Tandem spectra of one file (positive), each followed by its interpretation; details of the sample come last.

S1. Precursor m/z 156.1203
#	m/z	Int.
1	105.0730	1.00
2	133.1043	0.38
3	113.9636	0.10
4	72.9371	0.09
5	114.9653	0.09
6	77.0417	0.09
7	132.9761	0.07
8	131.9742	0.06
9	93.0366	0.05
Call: Unassigned. tR 13.6 min.

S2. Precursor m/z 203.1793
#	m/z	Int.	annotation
1	203.1794	1.00	precursor
2	147.1168	0.21	C11H15+ (C4H8 lost)
3	111.9682	0.18
4	133.1013	0.14	C10H13+ (C5H10 lost)
5	95.0855	0.13	C7H11+
6	129.9791	0.13
7	161.1323	0.12	C12H17+ (C3H6 lost)
8	121.1009	0.10	C9H13+ (C6H10 lost)
9	81.0701	0.10	C6H9+
10	119.0853	0.09	C9H11+ (C6H12 lost)
11	109.1010	0.09	C8H13+ (C7H10 lost)
12	107.0857	0.08	C8H11+ (C7H12 lost)
13	105.0698	0.05	C8H9+ (C7H14 lost)
14	185.1331	0.05
15	175.1478	0.04	C13H19+ (C2H4 lost)
16	126.0998	0.04
17	123.1169	0.04	C9H15+ (C6H8 lost)
18	143.0854	0.03
19	152.9947	0.03
20	172.0260	0.02
21	69.0698	0.02	C5H9+
22	91.0545	0.02	C7H7+
Call: Ion formula C15H23+; adduct and structure open. tR 13.6 min.

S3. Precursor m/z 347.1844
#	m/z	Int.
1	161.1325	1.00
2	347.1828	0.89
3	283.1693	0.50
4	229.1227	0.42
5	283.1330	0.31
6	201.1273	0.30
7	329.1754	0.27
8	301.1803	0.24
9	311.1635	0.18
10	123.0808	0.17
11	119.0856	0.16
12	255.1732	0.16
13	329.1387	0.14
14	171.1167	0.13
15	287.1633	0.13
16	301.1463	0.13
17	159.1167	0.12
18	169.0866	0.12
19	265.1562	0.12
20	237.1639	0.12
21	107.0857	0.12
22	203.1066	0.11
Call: No confident match or formula. tR 13.5 min.

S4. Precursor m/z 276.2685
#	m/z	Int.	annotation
1	276.2684	1.00	precursor
2	91.0541	0.15	C7H7+
3	184.2061	0.13	C12H26N+ (C7H8 lost)
4	58.0653	0.04	C3H8N+
5	235.1697	0.01
6	120.0804	0.01	C8H10N+
7	130.8815	0.01
8	180.8259	0.01
9	188.2148	0.01
Call: Ion formula C19H34N+; adduct and structure open. tR 13.5 min.

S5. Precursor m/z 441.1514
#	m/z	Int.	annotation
1	441.1518	1.00	precursor
2	119.0491	0.53	C8H7O+
3	305.0995	0.44	C14H18NaO6+
4	265.1772	0.08
5	283.1166	0.04	C14H19O6+
6	184.0733	0.04
7	265.2133	0.04
8	169.0472	0.04	C6H10NaO4+
9	83.0490	0.02	C5H7O+
10	265.1080	0.02
Call: Ion C22H26NaO8+, likely [M+Na]+ of C22H26O8; structure open. tR 13.6 min.

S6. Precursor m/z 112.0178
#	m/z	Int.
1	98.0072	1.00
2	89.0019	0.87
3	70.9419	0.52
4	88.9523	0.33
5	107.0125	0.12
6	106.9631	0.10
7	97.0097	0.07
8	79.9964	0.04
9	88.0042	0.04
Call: No confident match or formula. tR 13.5 min.

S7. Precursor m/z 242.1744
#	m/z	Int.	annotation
1	118.0863	1.00	C5H12NO2+
2	242.1751	0.76	precursor
3	72.0808	0.69	C4H10N+
4	97.1012	0.35	C7H13+
5	125.0962	0.19	C8H13O+
6	196.1704	0.10	C12H22NO+ (CH2O2 lost)
7	83.0857	0.08	C6H11+
8	73.9216	0.05
9	199.8798	0.05
10	71.0858	0.05	C5H11+
Call: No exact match. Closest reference: 3-hydroxylauroyl valine, CCCCCCCCCC(O)CC(=O)NC(C(=O)O)C(C)C ([M+H-H2O]+ 298.2377), shifted by -56.0626 (-C4H8). Ion formula C13H24NO3+. The link is tentative. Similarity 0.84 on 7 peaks. tR 13.6 min.

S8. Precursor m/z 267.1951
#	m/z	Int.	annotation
1	249.1848	1.00	C16H25O2+ (H2O lost)
2	223.1803	0.79
3	249.1476	0.76
4	95.0854	0.58	C7H11+
5	153.1022	0.42
6	267.1958	0.39	precursor
7	81.0698	0.35	C6H9+
8	115.0391	0.30	C5H7O3+
9	189.1636	0.27	C14H21+ (C2H6O3 lost)
10	93.0700	0.25	C7H9+
11	133.1009	0.25	C10H13+
12	207.1378	0.24	C13H19O2+ (C3H8O lost)
13	121.0645	0.24	C8H9O+
14	57.0702	0.24	C4H9+
15	119.0492	0.23	C8H7O+
16	231.1740	0.23	C16H23O+ (2 H2O lost)
17	137.1323	0.22	C10H17+
18	83.0853	0.20	C6H11+
19	123.1168	0.20	C9H15+
20	109.1011	0.19	C8H13+
21	107.0855	0.17	C8H11+
22	67.0544	0.17	C5H7+
Call: Ion formula C16H27O3+; adduct and structure open. tR 13.7 min.

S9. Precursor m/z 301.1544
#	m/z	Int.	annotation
1	301.1546	1.00	precursor
2	257.1648	0.33	C16H21N2O+ (CO2 lost)
3	153.1023	0.20	C8H13N2O+
4	255.1496	0.10	C16H19N2O+ (CH2O2 lost)
5	283.2418	0.07
6	255.2097	0.06
7	152.0944	0.05	C8H12N2O+•
8	121.1012	0.04	C9H13+
9	105.0701	0.03	C8H9+
10	135.1168	0.03	C10H15+
11	109.1011	0.03	C8H13+
12	147.1167	0.03	C11H15+
13	173.1325	0.02	C13H17+
14	133.1015	0.02	C10H13+
15	257.1900	0.02
16	201.1642	0.02	C15H21+ (C2N2O3 lost)
17	283.1435	0.02	C17H19N2O2+ (H2O lost)
18	149.1320	0.02	C11H17+
19	283.2061	0.02
20	159.1169	0.02	C12H15+
21	187.1487	0.02	C14H19+
22	95.0853	0.02	C7H11+
Call: Ion C17H21N2O3+, likely [M+H]+ of C17H20N2O3; structure open. tR 13.7 min.

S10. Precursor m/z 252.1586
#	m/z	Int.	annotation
1	177.1276	1.00	C12H17O+ (C2H5NO2 lost)
2	252.1593	0.71	precursor
3	149.1328	0.35	C11H17+
4	135.1173	0.27	C10H15+
5	159.1170	0.25	C12H15+ (C2H7NO3 lost)
6	133.1013	0.19	C10H13+
7	76.0394	0.18	C2H6NO2+
8	206.1542	0.09	C13H20NO+ (CH2O2 lost)
9	156.0891	0.08
10	93.0702	0.08	C7H9+
11	95.0857	0.07	C7H11+
12	196.1205	0.07
13	92.0795	0.07
14	81.0696	0.06	C6H9+
15	107.0855	0.06	C8H11+
16	155.0851	0.05	C12H11+ (C2H11NO3 lost)
17	131.0858	0.05	C10H11+
18	121.1017	0.05	C9H13+
19	91.0543	0.05	C7H7+
20	135.0809	0.05	C9H11O+
21	153.0915	0.04	C9H13O2+ (C5H9NO lost)
Call: Ion formula C14H22NO3+; adduct and structure open. tR 13.5 min.

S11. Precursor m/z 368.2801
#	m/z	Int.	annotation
1	368.2793	1.00	precursor
2	85.0284	0.86	C4H5O2+
3	60.0810	0.15	C3H10N+
4	162.1359	0.14
5	189.1637	0.11	C14H21+
6	161.1324	0.08	C12H17+
7	207.1747	0.05	C14H23O+
8	123.1167	0.05	C9H15+
9	144.1019	0.04	C7H14NO2+
10	309.2061	0.04	C18H29O4+ (C3H9N lost)
11	109.1011	0.04	C8H13+
12	133.1011	0.04	C10H13+
Call: Level 3: CAR 14:2 | C21H37NO4 | [M+H]+. tR 13.5 min.

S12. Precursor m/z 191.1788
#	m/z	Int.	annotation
1	191.1794	1.00	precursor
2	135.1168	0.40	C10H15+ (C4H8 lost)
3	121.1012	0.36	C9H13+ (C5H10 lost)
4	109.1012	0.18	C8H13+ (C6H10 lost)
5	149.1327	0.17	C11H17+ (C3H6 lost)
6	107.0856	0.17	C8H11+ (C6H12 lost)
7	95.0856	0.16	C7H11+ (C7H12 lost)
8	93.0700	0.12	C7H9+ (C7H14 lost)
9	81.0699	0.09	C6H9+
10	145.1008	0.09
11	67.0543	0.06	C5H7+
12	79.0540	0.06	C6H7+
13	163.1477	0.04	C12H19+ (C2H4 lost)
14	131.0855	0.04
15	69.0700	0.04	C5H9+
16	173.1327	0.04
17	123.1168	0.04	C9H15+ (C5H8 lost)
18	163.1118	0.03
19	173.0962	0.03
20	133.1012	0.03	C10H13+ (C4H10 lost)
21	97.1010	0.03	C7H13+ (C7H10 lost)
22	83.0856	0.03	C6H11+
Call: Ion formula C14H23+; adduct and structure open. tR 13.5 min.

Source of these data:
Sample origin: Homo sapiens
Preparation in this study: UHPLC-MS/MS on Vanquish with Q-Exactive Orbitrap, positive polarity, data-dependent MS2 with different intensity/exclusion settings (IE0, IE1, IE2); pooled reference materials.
This injection: treatment: nonsmokers; material: urine; method: LC-MS/MS positive, data-dependent MS2 setting IE1
Project: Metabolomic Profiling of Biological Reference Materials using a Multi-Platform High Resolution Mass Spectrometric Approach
